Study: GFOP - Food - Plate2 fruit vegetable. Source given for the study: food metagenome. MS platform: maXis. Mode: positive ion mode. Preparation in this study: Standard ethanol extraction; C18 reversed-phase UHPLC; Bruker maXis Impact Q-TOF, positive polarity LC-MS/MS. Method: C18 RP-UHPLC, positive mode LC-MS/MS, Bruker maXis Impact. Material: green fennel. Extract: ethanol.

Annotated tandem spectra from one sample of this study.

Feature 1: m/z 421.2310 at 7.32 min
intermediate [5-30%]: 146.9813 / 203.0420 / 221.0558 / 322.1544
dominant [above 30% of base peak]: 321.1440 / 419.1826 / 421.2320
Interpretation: C18H39NaO7P+; most likely C18H39O7P as [M+Na]+. No structure assigned. Likely class: Organic phosphoric acids and derivatives.
Peak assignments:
421.2320 C18H39NaO7P+ (precursor)
321.1440 C12H27NaO6P+ loss of C6H12O
221.0558 C6H15NaO5P+
146.9813 C2H5NaO4P+
Structure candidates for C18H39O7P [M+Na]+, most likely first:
Tri(butoxyethyl)phosphate, CCCCOCCOP(=O)(OCCOCCCC)OCCOCCCC: 17%
other: 83%

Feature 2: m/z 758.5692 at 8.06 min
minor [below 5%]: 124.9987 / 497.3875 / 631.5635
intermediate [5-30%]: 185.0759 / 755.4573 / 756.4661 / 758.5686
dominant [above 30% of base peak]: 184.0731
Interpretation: Fragments are those of a phosphatidylcholine. Mass fits PC 34:2, C42H80NO8P, as [M+H]+.
Peak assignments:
758.5686 C42H81NO8P+ (precursor)
184.0731 C5H15NO4P+

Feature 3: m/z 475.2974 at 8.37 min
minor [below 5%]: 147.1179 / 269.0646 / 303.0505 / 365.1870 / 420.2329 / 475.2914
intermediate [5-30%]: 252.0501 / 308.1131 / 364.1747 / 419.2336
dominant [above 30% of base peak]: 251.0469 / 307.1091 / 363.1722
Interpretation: C28H44O4P+; most likely C28H43O4P as [M+H]+. No structure assigned. Likely class: Organic phosphoric acids and derivatives.
Peak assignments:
475.2914 C28H44O4P+ (precursor)
419.2336 C24H36O4P+ loss of C4H8
363.1722 C20H28O4P+ loss of C8H16
307.1091 C16H20O4P+ loss of C12H24
251.0469 C12H12O4P+
Structure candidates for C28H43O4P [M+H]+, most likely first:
bis(2,4-ditert-butylphenyl) hydrogen phosphate, CC(C)(C)c1ccc(OP(=O)(O)Oc2ccc(C(C)(C)C)cc2C(C)(C)C)c(C(C)(C)C)c1: 30%
bis(2,6-ditert-butylphenyl) hydrogen phosphate, CC(C)(C)c1cccc(C(C)(C)C)c1OP(=O)(O)Oc1c(C(C)(C)C)cccc1C(C)(C)C: 7%
CC(C)(C)CC(C)(C)c1ccc(OP(=O)(O)Oc2ccc(C(C)(C)CC(C)(C)C)cc2)cc1: 4%
bis(3,5-ditert-butylphenyl) hydrogen phosphate, CC(C)(C)c1cc(OP(=O)(O)Oc2cc(C(C)(C)C)cc(C(C)(C)C)c2)cc(C(C)(C)C)c1: 3%
other: 56%

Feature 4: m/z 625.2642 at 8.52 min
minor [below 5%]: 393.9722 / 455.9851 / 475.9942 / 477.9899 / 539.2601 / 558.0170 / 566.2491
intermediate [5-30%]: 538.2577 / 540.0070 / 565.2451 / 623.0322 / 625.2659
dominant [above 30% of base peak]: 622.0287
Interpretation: Not annotated.

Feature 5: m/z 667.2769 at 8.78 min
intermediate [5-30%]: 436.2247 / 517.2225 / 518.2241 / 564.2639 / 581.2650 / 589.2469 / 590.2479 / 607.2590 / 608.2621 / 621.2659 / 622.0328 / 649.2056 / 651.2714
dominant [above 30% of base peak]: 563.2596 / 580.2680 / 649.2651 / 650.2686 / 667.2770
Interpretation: C37H39N4O8+; most likely C37H38N4O8 as [M+H]+. No structure assigned. Likely class: Tetrapyrroles and derivatives.
Peak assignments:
667.2770 C37H39N4O8+ (precursor)
649.2651 C37H37N4O7+ loss of H2O
589.2469 C35H33N4O5+ loss of C2H6O3
581.2650 C35H37N2O6+ loss of C2H2N2O2
518.2241 C36H28N3O+ loss of CH11NO7
Structure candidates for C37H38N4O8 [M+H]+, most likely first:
C=CC1=C(C)C2=NC1=CC1=NC(=C(CC)C1=CO)C=C1N=C3C(=C1C)C(=O)OC(O)(C(=O)OC)C3=C1NC(=C2)C(C)C1CCC(=O)OCC: 13%
other: 87%

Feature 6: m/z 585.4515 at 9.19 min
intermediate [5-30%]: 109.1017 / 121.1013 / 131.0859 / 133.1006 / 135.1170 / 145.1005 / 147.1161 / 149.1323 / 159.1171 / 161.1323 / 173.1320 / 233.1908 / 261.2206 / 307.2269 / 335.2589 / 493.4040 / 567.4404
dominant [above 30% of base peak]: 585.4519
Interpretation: Composition C37H61O5+; not identified further. Likely class: Glycerolipids.
Peak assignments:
585.4519 C37H61O5+ (precursor)
567.4404 C37H59O4+ loss of H2O
493.4040 C34H53O2+ loss of C3H8O3
335.2589 C21H35O3+
307.2269 C19H31O3+
261.2206 C18H29O+
233.1908 C16H25O+
173.1320 C13H17+
161.1323 C12H17+
159.1171 C12H15+
149.1323 C11H17+
147.1161 C11H15+
145.1005 C11H13+
135.1170 C10H15+
133.1006 C10H13+
131.0859 C10H11+
121.1013 C9H13+
109.1017 C8H13+

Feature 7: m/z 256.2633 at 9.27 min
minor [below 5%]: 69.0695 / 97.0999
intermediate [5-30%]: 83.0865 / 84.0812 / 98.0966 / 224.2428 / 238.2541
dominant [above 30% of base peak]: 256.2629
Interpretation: C16H34NO+; most likely C16H33NO as [M+H]+. No structure assigned.
Peak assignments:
256.2629 C16H34NO+ (precursor)
238.2541 C16H32N+ loss of H2O
98.0966 C6H12N+ loss of C10H22O
84.0812 C5H10N+ loss of C11H24O
69.0695 C5H9+ loss of C11H25NO

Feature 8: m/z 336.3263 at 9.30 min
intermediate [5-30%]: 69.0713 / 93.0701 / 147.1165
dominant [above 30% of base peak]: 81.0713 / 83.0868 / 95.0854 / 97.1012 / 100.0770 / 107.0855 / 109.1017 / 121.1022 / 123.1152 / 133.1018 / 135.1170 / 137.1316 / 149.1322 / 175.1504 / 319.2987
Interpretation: C22H42NO+; most likely C22H41NO as [M+H]+. No structure assigned.
Peak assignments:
319.2987 C22H39O+ loss of NH3
149.1322 C11H17+ loss of C11H25NO
147.1165 C11H15+ loss of C11H27NO
137.1316 C10H17+ loss of C12H25NO
135.1170 C10H15+
133.1018 C10H13+
109.1017 C8H13+
107.0855 C8H11+
97.1012 C7H13+
95.0854 C7H11+
93.0701 C7H9+

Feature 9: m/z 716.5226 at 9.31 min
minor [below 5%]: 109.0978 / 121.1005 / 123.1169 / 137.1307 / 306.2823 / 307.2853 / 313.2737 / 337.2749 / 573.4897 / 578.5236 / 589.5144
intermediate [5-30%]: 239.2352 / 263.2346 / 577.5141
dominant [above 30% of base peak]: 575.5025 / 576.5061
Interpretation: [M+H]+ of PE 34:2, C39H74NO8P (rule-based lipid annotation).
Peak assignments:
575.5025 C37H67O4+ loss of C2H8NO4P
337.2749 C21H37O3+

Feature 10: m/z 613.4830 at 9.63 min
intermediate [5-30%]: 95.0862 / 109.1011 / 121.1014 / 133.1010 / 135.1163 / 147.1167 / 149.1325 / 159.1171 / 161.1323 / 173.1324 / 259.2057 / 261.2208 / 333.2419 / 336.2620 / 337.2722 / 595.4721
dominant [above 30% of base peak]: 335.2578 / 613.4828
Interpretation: Composition C39H65O5+; not identified further. Likely class: Glycerolipids.
Peak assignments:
613.4828 C39H65O5+ (precursor)
595.4721 C39H63O4+ loss of H2O
337.2722 C21H37O3+
335.2578 C21H35O3+
333.2419 C21H33O3+
261.2208 C18H29O+
259.2057 C18H27O+
173.1324 C13H17+
161.1323 C12H17+
159.1171 C12H15+
149.1325 C11H17+
147.1167 C11H15+
135.1163 C10H15+
133.1010 C10H13+
121.1014 C9H13+
109.1011 C8H13+
95.0862 C7H11+

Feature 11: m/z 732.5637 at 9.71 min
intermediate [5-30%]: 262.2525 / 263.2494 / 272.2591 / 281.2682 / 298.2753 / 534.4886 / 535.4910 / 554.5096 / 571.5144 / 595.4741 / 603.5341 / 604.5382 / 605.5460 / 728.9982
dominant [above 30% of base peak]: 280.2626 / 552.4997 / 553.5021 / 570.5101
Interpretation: C40H78NO10+; most likely C40H77NO10 as [M+H]+. No structure assigned. Likely class: Sphingolipids.
Peak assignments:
603.5341 C39H71O4+ loss of CH7NO6
570.5101 C34H68NO5+ loss of C6H10O5
552.4997 C34H66NO4+ loss of C6H12O6
534.4886 C34H64NO3+ loss of C6H14O7
298.2753 C18H36NO2+
280.2626 C18H34NO+
272.2591 C16H34NO2+
262.2525 C18H32N+

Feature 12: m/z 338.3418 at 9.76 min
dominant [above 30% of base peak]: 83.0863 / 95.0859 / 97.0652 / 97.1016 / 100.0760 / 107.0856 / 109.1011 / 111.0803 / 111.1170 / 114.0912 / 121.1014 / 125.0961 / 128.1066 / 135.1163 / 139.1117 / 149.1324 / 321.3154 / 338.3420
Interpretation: Composition C22H44NO+; not identified further. Likely class: Fatty Acyls.
Peak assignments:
338.3420 C22H44NO+ (precursor)
321.3154 C22H41O+ loss of NH3
149.1324 C11H17+ loss of C11H27NO
139.1117 C9H15O+ loss of C13H29N
135.1163 C10H15+
128.1066 C7H14NO+
125.0961 C8H13O+
121.1014 C9H13+
114.0912 C6H12NO+
111.1170 C8H15+
111.0803 C7H11O+
109.1011 C8H13+
107.0856 C8H11+
100.0760 C5H10NO+
97.1016 C7H13+
97.0652 C6H9O+
95.0859 C7H11+
83.0863 C6H11+

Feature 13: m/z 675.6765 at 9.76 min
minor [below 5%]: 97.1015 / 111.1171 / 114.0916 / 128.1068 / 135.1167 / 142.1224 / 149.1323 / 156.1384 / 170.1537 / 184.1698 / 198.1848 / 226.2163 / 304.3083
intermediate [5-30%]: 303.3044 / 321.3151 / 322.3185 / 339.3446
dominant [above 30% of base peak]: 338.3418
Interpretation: Composition C44H87N2O2+; not identified further. Likely class: Fatty Acyls.
Peak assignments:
338.3418 C22H44NO+
321.3151 C22H41O+
303.3044 C22H39+

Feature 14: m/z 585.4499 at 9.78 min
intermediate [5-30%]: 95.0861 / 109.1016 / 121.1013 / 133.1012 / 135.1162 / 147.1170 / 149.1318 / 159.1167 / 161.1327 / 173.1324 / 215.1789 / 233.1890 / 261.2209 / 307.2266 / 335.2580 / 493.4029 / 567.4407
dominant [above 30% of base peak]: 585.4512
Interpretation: Best ion formula, uncertain: C37H61O5+.
Peak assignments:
585.4512 C37H61O5+ (precursor)
567.4407 C37H59O4+ loss of H2O
493.4029 C34H53O2+ loss of C3H8O3
335.2580 C21H35O3+
307.2266 C19H31O3+
261.2209 C18H29O+
233.1890 C16H25O+
215.1789 C16H23+
173.1324 C13H17+
161.1327 C12H17+
159.1167 C12H15+
149.1318 C11H17+
147.1170 C11H15+
135.1162 C10H15+
133.1012 C10H13+
121.1013 C9H13+
109.1016 C8H13+
95.0861 C7H11+

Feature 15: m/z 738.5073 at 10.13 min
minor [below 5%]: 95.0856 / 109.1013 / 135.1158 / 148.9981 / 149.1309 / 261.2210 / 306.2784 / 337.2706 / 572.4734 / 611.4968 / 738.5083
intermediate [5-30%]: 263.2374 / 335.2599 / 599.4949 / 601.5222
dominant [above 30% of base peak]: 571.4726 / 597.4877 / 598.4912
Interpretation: [M+H]+ of PE 36:5, C41H72NO8P (rule-based lipid annotation).
Peak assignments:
738.5083 C41H73NO8P+ (precursor)
597.4877 C39H65O4+ loss of C2H8NO4P
571.4726 C37H63O4+ loss of C4H10NO4P
306.2784 C20H36NO+
263.2374 C18H31O+
261.2210 C18H29O+
135.1158 C10H15+
109.1013 C8H13+
95.0856 C7H11+

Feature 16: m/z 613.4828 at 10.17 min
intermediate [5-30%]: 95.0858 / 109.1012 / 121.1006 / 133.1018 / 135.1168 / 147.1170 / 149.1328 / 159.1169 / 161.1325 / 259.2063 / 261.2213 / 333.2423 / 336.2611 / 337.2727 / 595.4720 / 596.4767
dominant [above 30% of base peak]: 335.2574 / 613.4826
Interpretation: Composition C39H65O5+; not identified further. Likely class: Glycerolipids.
Peak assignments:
613.4826 C39H65O5+ (precursor)
595.4720 C39H63O4+ loss of H2O
337.2727 C21H37O3+
335.2574 C21H35O3+
333.2423 C21H33O3+
261.2213 C18H29O+
259.2063 C18H27O+
161.1325 C12H17+
159.1169 C12H15+
149.1328 C11H17+
147.1170 C11H15+
135.1168 C10H15+
133.1018 C10H13+
121.1006 C9H13+
109.1012 C8H13+
95.0858 C7H11+

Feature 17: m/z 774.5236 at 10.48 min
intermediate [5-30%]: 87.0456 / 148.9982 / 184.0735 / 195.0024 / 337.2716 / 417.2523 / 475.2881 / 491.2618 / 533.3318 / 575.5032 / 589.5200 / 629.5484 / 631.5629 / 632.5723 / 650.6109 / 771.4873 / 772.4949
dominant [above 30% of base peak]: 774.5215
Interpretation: [M+H]+ of PS 35:2, C41H76NO10P (rule-based lipid annotation). Only the total of carbons and double bonds is known.
Peak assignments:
774.5215 C41H77NO10P+ (precursor)
589.5200 C38H69O4+ loss of C3H8NO6P
575.5032 C37H67O4+ loss of C4H10NO6P
491.2618 C23H42NO8P+•
417.2523 C24H35NO5+•

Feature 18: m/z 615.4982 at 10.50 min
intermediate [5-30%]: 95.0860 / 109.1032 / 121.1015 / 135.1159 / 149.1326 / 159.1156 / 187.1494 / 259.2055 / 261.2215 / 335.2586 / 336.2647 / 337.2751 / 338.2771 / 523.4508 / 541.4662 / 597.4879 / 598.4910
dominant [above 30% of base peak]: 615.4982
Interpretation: Best ion formula, uncertain: C39H67O5+.
Peak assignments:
615.4982 C39H67O5+ (precursor)
597.4879 C39H65O4+ loss of H2O
523.4508 C36H59O2+ loss of C3H8O3
337.2751 C21H37O3+
335.2586 C21H35O3+
261.2215 C18H29O+
259.2055 C18H27O+
149.1326 C11H17+
135.1159 C10H15+
121.1015 C9H13+
95.0860 C7H11+

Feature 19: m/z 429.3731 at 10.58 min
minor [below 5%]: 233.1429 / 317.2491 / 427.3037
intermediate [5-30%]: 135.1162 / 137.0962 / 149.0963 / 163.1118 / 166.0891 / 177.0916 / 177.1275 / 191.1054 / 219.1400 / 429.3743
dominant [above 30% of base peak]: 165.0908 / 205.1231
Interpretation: Composition C29H49O2+; not identified further. Likely class: Prenol lipids.
Peak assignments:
429.3743 C29H49O2+ (precursor)
317.2491 C21H33O2+ loss of C8H16
205.1231 C13H17O2+
177.1275 C12H17O+
177.0916 C11H13O2+
165.0908 C10H13O2+
163.1118 C11H15O+
149.0963 C10H13O+
137.0962 C9H13O+
135.1162 C10H15+

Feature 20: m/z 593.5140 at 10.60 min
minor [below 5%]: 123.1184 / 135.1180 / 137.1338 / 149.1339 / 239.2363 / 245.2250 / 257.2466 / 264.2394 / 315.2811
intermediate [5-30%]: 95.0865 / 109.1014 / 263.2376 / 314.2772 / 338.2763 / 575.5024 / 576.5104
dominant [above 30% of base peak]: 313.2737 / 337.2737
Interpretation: C37H69O5+; most likely C37H68O5 as [M+H]+. No structure assigned. Likely class: Glycerolipids.
Peak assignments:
575.5024 C37H67O4+ loss of H2O
337.2737 C21H37O3+
313.2737 C19H37O3+
263.2376 C18H31O+
245.2250 C18H29+
239.2363 C16H31O+
109.1014 C8H13+

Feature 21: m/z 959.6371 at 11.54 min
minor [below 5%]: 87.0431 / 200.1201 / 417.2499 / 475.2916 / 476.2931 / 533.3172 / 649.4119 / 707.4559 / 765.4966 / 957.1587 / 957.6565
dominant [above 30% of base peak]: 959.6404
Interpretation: Unknown.

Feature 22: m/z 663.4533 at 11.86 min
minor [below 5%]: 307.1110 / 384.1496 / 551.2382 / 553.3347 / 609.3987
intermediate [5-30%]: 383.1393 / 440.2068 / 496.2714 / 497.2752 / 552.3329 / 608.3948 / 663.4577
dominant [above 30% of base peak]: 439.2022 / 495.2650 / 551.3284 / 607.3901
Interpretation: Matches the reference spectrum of Tris(2,4-di-tert-butylphenyl)phosphate. Formula C42H63O4P, ion [M+H]+, structure CC(C)(C)c1ccc(OP(=O)(Oc2ccc(C(C)(C)C)cc2C(C)(C)C)Oc2ccc(C(C)(C)C)cc2C(C)(C)C)c(C(C)(C)C)c1. Class: Organic acids and derivatives / Organic phosphoric acids and derivatives.
Peak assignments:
663.4577 C42H64O4P+ (precursor)
607.3901 C38H56O4P+ loss of C4H8
551.3284 C34H48O4P+ loss of C8H16
496.2714 C30H41O4P+•
495.2650 C30H40O4P+ loss of C12H24
439.2022 C26H32O4P+
383.1393 C22H24O4P+

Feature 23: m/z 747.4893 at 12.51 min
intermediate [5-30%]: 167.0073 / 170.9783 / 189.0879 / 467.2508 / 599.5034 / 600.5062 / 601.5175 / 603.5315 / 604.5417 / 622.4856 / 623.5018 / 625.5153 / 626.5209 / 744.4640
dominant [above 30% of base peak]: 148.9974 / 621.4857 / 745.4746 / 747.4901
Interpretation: C41H73NaO8P+; most likely C41H73O8P as [M+Na]+. No structure assigned. Likely class: Glycerophospholipids.
Peak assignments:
747.4901 C41H73NaO8P+ (precursor)
625.5153 C39H70NaO4+ loss of C2H3O4P
623.5018 C39H68NaO4+ loss of C2H5O4P
467.2508 C23H41NaO6P+
189.0879 C10H14NaO2+
167.0073 C2H9NaO5P+
148.9974 C2H7NaO4P+
Structure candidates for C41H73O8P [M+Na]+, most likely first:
CCCCCC=CCC=CCCCCCCCC(=O)OCC(COP(=O)(O)OCC)OC(=O)CCCCCCCC=CCC=CCCCCC: 30%
CCCCCC=CCC=CCC=CCC=CCCCC(=O)OC(COC(=O)CCCCCCCCCCCCCCC)COP(=O)(O)OCC: 11%
other: 59%

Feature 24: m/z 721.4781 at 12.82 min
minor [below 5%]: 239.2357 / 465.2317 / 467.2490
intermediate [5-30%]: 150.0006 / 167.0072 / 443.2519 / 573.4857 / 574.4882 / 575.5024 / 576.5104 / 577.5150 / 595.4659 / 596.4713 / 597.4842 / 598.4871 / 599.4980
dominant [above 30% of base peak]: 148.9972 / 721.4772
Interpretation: CCC=CCC=CCC=CCCCCCCCC(=O)OC(COC(=O)CCCCCCCCCCCCCCC)COP(=O)(O)OCC or a close isomer (C39H71O8P, [M+Na]+). Likely class: Glycerophospholipids.
Peak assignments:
721.4772 C39H71NaO8P+ (precursor)
599.4980 C37H68NaO4+ loss of C2H3O4P
597.4842 C37H66NaO4+ loss of C2H5O4P
443.2519 C21H41NaO6P+
167.0072 C2H9NaO5P+
148.9972 C2H7NaO4P+
Structure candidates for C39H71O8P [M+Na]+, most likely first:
CCC=CCC=CCC=CCCCCCCCC(=O)OC(COC(=O)CCCCCCCCCCCCCCC)COP(=O)(O)OCC: 22%
CCCC=CCC=CCCCCCCCC(=O)OC(COC(=O)CCCCCCCC=CCCCCCCCC)COP(=O)(O)OCC: 4%
CCC=CCC=CCC=CCCCCCCCCCC(=O)OC(COC(=O)CCCCCCCCCCCCC)COP(=O)(O)OCC: 3%
other: 71%

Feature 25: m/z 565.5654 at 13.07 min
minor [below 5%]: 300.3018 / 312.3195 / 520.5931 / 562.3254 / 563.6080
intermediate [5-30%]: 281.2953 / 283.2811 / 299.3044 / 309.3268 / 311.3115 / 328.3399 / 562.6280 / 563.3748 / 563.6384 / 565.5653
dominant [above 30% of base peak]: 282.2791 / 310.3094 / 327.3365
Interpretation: C36H73N2O2+; most likely C36H72N2O2 as [M+H]+. No structure assigned. Likely class: Fatty Acyls.
Peak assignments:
565.5653 C36H73N2O2+ (precursor)
327.3365 C20H43N2O+
310.3094 C20H40NO+
309.3268 C20H41N2+
299.3044 C18H39N2O+
282.2791 C18H36NO+
281.2953 C18H37N2+
Structure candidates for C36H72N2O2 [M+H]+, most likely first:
N-[2-(hexadecanoylamino)ethyl]octadecanamide, CCCCCCCCCCCCCCCCCC(=O)NCCNC(=O)CCCCCCCCCCCCCCC: 60%
other: 40%
